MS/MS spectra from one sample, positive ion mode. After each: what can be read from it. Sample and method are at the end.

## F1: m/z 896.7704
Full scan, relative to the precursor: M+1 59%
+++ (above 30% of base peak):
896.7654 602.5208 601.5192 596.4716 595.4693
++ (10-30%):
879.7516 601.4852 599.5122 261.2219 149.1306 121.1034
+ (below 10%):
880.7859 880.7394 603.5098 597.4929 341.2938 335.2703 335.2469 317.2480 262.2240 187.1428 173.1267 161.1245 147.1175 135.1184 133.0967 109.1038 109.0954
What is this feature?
The ion is C57H102NO6+. Likely class: Glycerolipids. RT 484 s. CE 20.
Fragment ions: 147.1175 = C11H15+ | 261.2219 = C18H29O+ | 317.2480 = C21H33O2+ | 595.4693 = C39H63O4+ | 601.4852 = C38H65O5+ | 601.5192 = C39H69O4+ | 880.7394 = C56H98NO6+ (CH4 lost) | 896.7654 = C57H102NO6+ (precursor)

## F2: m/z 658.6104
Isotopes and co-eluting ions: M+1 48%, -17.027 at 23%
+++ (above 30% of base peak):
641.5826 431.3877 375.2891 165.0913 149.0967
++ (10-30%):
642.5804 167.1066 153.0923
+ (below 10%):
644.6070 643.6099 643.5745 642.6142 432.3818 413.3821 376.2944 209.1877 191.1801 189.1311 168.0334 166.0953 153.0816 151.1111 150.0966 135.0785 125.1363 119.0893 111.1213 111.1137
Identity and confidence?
The ion is C43H80NO3+. RT 485 s. CE 20.
Fragment ions: 149.0967 = C10H13O+ | 165.0913 = C10H13O2+ | 167.1066 = C10H15O2+ | 375.2891 = C24H39O3+ | 431.3877 = C29H51O2+ | 432.3818 = C28H50NO2+ | 641.5826 = C43H77O3+ (NH3 lost) | 642.5804 = C42H76NO3+ (CH4 lost)

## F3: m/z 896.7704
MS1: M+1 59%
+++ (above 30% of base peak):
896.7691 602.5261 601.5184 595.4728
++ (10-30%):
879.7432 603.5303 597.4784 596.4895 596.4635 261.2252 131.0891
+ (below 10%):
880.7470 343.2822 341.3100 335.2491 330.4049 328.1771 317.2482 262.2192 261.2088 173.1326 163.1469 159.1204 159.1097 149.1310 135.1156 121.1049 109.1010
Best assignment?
triacylglycerol; TG 54:6; C57H98O6; [M+NH4]+. Only the total of carbons and double bonds is known. RT 485 s. CE 20.
Fragment ions: 173.1326 = C13H17+ | 317.2482 = C21H33O2+ | 328.1771 = C16H26NO6+ | 343.2822 = C20H39O4+ | 595.4728 = C39H63O4+ | 596.4635 = C38H62NO4+ | 596.4895 = C35H66NO6+ | 601.5184 = C39H69O4+ | 602.5261 = C39H70O4+• | 879.7432 = C57H99O6+ (NH3 lost) | 896.7691 = C57H102NO6+ (precursor)

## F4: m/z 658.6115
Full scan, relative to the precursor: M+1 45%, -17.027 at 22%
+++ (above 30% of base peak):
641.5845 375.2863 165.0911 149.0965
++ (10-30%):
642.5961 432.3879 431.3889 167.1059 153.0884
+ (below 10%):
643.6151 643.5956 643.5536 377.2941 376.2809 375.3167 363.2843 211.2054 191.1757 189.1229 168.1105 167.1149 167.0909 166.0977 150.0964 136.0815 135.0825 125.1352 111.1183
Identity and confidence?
Ion C43H80NO3+, likely [M+NH4]+ of C43H76O3; structure open. RT 486 s. CE 20.
Ranked candidates for C43H76O3 [M+NH4]+: CCCCCCCCCCCCCC(=O)Oc1c(C)c(C)c2c(c1C)CCC(C)(CCCC(C)CCCC(C)CCCC(C)C)O2 28% | CCCCCCCCCCCCCCCCC1(C)CCc2c(C)c(OC(=O)CCCCCCCCCCCCC)c(C)c(C)c2O1 20% | something else 52%
Fragment ions: 149.0965 = C10H13O+ | 165.0911 = C10H13O2+ | 167.1059 = C10H15O2+ | 211.2054 = C14H27O+ | 431.3889 = C29H51O2+ | 641.5845 = C43H77O3+ (NH3 lost) | 642.5961 = C43H78O3+•

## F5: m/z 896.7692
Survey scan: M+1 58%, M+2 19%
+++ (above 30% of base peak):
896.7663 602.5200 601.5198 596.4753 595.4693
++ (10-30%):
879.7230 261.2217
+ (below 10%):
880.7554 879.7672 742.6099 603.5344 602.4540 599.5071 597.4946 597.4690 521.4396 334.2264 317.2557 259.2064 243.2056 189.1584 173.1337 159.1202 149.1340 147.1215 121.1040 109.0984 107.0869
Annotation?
triacylglycerol; TG 54:6; C57H98O6; [M+NH4]+. RT 486 s. CE 20.
Fragment ions: 173.1337 = C13H17+ | 259.2064 = C18H27O+ | 261.2217 = C18H29O+ | 595.4693 = C39H63O4+ | 599.5071 = C39H67O4+ | 601.5198 = C39H69O4+ | 603.5344 = C39H71O4+ | 896.7663 = C57H102NO6+ (precursor)

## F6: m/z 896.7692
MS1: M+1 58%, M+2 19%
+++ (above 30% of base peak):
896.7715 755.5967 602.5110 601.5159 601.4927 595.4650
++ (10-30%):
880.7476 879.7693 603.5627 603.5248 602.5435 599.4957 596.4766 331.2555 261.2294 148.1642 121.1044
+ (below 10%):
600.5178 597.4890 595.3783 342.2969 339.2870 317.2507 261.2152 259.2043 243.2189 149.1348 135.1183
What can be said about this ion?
The ion is C57H102NO6+. Likely class: Glycerolipids. RT 487 s. CE 20.
Fragment ions: 259.2043 = C18H27O+ | 339.2870 = C21H39O3+ | 596.4766 = C39H64O4+• | 597.4890 = C39H65O4+ | 600.5178 = C35H70NO6+ | 601.5159 = C39H69O4+ | 602.5110 = C38H68NO4+ | 602.5435 = C43H70O+• | 603.5248 = C38H69NO4+• | 603.5627 = C39H73NO3+• | 879.7693 = C57H101NO5+• | 880.7476 = C57H100O6+• | 896.7715 = C57H102NO6+ (precursor)

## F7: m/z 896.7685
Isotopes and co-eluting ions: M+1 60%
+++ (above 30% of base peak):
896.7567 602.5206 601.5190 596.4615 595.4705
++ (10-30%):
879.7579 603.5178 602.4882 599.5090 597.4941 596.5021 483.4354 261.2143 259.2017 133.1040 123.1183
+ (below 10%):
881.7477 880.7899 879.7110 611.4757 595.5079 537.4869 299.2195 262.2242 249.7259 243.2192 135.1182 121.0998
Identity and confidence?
[M+NH4]+ of TG 54:6, C57H98O6 (rule-based lipid annotation). RT 488 s. CE 20.
Fragment ions: 299.2195 = C17H31O4+ | 537.4869 = C34H65O4+ | 595.4705 = C39H63O4+ | 595.5079 = C40H67O3+ | 596.5021 = C39H66NO3+ | 601.5190 = C39H69O4+ | 602.4882 = C38H66O5+• | 603.5178 = C38H69NO4+•

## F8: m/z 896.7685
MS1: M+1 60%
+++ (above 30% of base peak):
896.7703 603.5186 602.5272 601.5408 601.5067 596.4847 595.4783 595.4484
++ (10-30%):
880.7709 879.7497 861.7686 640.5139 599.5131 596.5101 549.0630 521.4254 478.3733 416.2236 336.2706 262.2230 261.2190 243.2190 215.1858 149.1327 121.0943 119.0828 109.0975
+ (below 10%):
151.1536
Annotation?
The ion is C57H102NO6+. Likely class: Glycerolipids. RT 488 s. CE 20.
Fragment ions: 149.1327 = C11H17+ | 336.2706 = C24H34N+ | 521.4254 = C35H55NO2+• | 595.4783 = C35H65NO6+• | 596.4847 = C35H66NO6+ | 601.5067 = C38H67NO4+• | 601.5408 = C36H73O6+ | 602.5272 = C39H70O4+• | 603.5186 = C38H69NO4+• | 879.7497 = C57H99O6+ (NH3 lost) | 896.7703 = C57H102NO6+ (precursor)

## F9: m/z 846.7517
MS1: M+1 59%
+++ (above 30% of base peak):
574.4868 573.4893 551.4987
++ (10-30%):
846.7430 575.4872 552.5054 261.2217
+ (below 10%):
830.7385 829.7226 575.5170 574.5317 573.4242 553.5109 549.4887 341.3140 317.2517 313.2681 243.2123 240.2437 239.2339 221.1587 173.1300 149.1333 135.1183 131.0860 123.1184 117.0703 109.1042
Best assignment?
The ion is C53H100NO6+. Likely class: Glycerolipids. RT 489 s. CE 20.
Fragment ions: 243.2123 = C18H27+ | 261.2217 = C18H29O+ | 549.4887 = C35H65O4+ | 573.4893 = C37H65O4+ | 574.4868 = C36H64NO4+

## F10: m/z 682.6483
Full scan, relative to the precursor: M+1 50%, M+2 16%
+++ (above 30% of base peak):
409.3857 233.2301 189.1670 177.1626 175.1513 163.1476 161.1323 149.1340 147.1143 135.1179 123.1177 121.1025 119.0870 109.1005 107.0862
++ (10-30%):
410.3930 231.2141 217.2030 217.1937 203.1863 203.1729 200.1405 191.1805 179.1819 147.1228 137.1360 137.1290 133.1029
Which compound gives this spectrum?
The ion is C46H84NO2+. RT 489 s. CE 20.
Fragment ions: 107.0862 = C8H11+ | 109.1005 = C8H13+ | 123.1177 = C9H15+ | 135.1179 = C10H15+ | 161.1323 = C12H17+ | 163.1476 = C12H19+ | 177.1626 = C13H21+ | 191.1805 = C14H23+ | 217.1937 = C16H25+ | 409.3857 = C30H49+ | 410.3930 = C30H50+•

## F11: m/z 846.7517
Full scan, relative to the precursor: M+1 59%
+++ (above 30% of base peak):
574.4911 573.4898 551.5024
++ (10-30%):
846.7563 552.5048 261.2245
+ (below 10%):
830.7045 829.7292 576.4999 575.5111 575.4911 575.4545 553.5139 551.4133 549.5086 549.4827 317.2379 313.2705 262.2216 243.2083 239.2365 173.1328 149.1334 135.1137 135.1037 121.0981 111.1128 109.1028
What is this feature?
Level 3: TG 50:3 | C53H96O6 | [M+NH4]+. RT 489 s. CE 20.
Fragment ions: 239.2365 = C16H31O+ | 551.5024 = C35H67O4+ | 573.4898 = C37H65O4+ | 846.7563 = C53H100NO6+ (precursor)

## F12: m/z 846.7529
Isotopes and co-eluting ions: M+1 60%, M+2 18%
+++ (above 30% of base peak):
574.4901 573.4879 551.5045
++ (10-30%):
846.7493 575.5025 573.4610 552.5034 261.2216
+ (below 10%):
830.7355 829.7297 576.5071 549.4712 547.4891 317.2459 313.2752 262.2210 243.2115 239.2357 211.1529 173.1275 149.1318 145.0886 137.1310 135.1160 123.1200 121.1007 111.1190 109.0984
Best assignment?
triacylglycerol; TG 50:3; C53H96O6; [M+NH4]+. RT 490 s. CE 20.
Fragment ions: 239.2357 = C16H31O+ | 261.2216 = C18H29O+ | 551.5045 = C35H67O4+ | 573.4879 = C37H65O4+ | 575.5025 = C37H67O4+ | 846.7493 = C53H100NO6+ (precursor)

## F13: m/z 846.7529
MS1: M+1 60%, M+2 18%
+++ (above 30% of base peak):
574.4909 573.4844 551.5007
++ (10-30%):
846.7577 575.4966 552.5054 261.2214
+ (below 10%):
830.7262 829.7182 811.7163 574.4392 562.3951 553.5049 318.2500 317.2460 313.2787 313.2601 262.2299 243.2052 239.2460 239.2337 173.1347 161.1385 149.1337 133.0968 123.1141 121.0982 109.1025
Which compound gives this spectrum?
[M+NH4]+ of TG 50:3, C53H96O6 (rule-based lipid annotation). Sum composition; the individual chains are not resolved. RT 490 s. CE 20.
Fragment ions: 261.2214 = C18H29O+ | 317.2460 = C21H33O2+ | 551.5007 = C35H67O4+ | 573.4844 = C37H65O4+ | 846.7577 = C53H100NO6+ (precursor)

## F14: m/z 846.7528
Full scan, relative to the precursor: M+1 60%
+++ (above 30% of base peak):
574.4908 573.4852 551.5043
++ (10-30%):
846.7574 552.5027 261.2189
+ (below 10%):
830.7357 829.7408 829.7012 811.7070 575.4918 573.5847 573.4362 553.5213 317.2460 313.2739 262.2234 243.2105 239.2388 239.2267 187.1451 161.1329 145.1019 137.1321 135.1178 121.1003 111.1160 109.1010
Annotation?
Level 3: TG 50:3 | C53H96O6 | [M+NH4]+. RT 491 s. CE 20.
Fragment ions: 551.5043 = C35H67O4+ | 552.5027 = C34H66NO4+ | 573.4852 = C37H65O4+ | 846.7574 = C53H100NO6+ (precursor)

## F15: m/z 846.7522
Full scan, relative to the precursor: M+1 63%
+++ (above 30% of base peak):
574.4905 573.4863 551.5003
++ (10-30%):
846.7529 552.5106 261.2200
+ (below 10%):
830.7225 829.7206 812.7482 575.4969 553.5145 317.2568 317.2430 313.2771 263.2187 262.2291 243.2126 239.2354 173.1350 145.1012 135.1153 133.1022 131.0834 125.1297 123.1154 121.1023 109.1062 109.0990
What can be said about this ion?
triacylglycerol; TG 50:3; C53H96O6; [M+NH4]+. RT 492 s. CE 20.
Fragment ions: 239.2354 = C16H31O+ | 261.2200 = C18H29O+ | 551.5003 = C35H67O4+ | 573.4863 = C37H65O4+ | 846.7529 = C53H100NO6+ (precursor)

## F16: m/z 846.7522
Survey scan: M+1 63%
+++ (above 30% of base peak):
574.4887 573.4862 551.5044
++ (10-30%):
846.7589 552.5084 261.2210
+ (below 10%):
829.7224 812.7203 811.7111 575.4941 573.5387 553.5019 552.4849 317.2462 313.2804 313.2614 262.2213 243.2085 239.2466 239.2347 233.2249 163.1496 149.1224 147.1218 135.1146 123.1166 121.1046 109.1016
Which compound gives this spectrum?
triacylglycerol; TG 50:3; C53H96O6; [M+NH4]+. RT 492 s. CE 20.
Fragment ions: 261.2210 = C18H29O+ | 551.5044 = C35H67O4+ | 573.4862 = C37H65O4+ | 846.7589 = C53H100NO6+ (precursor)

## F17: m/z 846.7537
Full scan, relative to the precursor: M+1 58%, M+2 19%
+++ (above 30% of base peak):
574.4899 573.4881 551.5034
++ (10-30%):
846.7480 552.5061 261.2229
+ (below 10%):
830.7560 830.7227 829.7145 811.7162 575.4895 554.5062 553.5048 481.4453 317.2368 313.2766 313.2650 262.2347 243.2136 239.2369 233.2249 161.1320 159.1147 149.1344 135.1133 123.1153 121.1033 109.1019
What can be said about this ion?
triacylglycerol; TG 50:3; C53H96O6; [M+NH4]+. RT 493 s. CE 20.
Fragment ions: 261.2229 = C18H29O+ | 551.5034 = C35H67O4+ | 573.4881 = C37H65O4+ | 846.7480 = C53H100NO6+ (precursor)

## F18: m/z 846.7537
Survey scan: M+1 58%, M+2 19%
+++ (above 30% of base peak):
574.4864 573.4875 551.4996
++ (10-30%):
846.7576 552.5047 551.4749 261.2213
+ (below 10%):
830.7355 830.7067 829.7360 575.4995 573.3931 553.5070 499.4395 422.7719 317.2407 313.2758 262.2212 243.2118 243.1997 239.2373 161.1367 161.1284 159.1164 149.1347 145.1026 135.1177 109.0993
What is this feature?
The ion is C53H100NO6+. Likely class: Glycerolipids. RT 494 s. CE 20.
Fragment ions: 239.2373 = C16H31O+ | 261.2213 = C18H29O+ | 551.4996 = C35H67O4+ | 573.4875 = C37H65O4+ | 574.4864 = C36H64NO4+ | 575.4995 = C37H67O4+ | 846.7576 = C53H100NO6+ (precursor)

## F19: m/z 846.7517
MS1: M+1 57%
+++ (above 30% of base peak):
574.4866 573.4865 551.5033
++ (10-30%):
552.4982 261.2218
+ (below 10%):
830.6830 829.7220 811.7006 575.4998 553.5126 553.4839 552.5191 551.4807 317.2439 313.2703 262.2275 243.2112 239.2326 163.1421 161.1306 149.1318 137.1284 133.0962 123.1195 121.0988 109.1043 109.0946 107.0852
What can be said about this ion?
The ion is C53H100NO6+. Likely class: Glycerolipids. RT 494 s. CE 20.
Fragment ions: 243.2112 = C18H27+ | 261.2218 = C18H29O+ | 551.5033 = C35H67O4+ | 552.4982 = C34H66NO4+ | 573.4865 = C37H65O4+ | 574.4866 = C36H64NO4+ | 575.4998 = C37H67O4+

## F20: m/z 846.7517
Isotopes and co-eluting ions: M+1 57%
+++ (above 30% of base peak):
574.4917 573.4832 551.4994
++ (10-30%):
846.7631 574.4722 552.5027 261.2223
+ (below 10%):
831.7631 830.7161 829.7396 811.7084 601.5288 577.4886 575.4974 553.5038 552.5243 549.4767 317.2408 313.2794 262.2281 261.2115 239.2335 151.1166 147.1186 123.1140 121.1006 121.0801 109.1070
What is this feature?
triacylglycerol; TG 50:3; C53H96O6; [M+NH4]+. RT 495 s. CE 20.
Fragment ions: 261.2223 = C18H29O+ | 551.4994 = C35H67O4+ | 574.4917 = C37H66O4+• | 846.7631 = C53H100NO6+ (precursor)

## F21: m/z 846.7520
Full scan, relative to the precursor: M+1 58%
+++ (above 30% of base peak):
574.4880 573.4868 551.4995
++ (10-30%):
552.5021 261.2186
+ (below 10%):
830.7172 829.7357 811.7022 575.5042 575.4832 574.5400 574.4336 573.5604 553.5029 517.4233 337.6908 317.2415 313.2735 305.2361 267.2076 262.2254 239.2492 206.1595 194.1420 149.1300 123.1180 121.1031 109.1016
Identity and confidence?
triacylglycerol; TG 50:3; C53H96O6; [M+NH4]+. RT 496 s. CE 20.
Fragment ions: 109.1016 = C8H13+ | 313.2735 = C19H37O3+ | 517.4233 = C33H57O4+ | 551.4995 = C35H67O4+ | 573.4868 = C37H65O4+ | 575.5042 = C37H67O4+ | 830.7172 = C52H96NO6+ (CH4 lost)

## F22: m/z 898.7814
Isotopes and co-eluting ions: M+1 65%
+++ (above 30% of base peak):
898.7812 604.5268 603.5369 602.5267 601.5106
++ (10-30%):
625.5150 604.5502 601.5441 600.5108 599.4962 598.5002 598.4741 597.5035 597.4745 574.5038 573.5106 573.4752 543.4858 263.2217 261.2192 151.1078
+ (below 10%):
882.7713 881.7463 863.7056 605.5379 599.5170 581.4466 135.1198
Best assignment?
The ion is C57H104NO6+. Likely class: Glycerolipids. RT 499 s. CE 20.
Fragment ions: 263.2217 = C14H31O4+ | 573.4752 = C36H63NO4+• | 573.5106 = C34H69O6+ | 574.5038 = C33H68NO6+ | 597.4745 = C38H63NO4+• | 598.5002 = C35H68NO6+ | 600.5108 = C39H68O4+• | 601.5106 = C38H67NO4+• | 602.5267 = C39H70O4+• | 603.5369 = C39H71O4+ | 604.5268 = C38H70NO4+ | 604.5502 = C35H74NO6+ | 625.5150 = C41H69O4+ | 898.7812 = C57H104NO6+ (precursor)

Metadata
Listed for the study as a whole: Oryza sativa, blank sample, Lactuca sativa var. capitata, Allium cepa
Acquired on: Waters Xevo G2 Q-Tof
This injection: organism: Musa x paradisiaca; tissue: pericarp
Data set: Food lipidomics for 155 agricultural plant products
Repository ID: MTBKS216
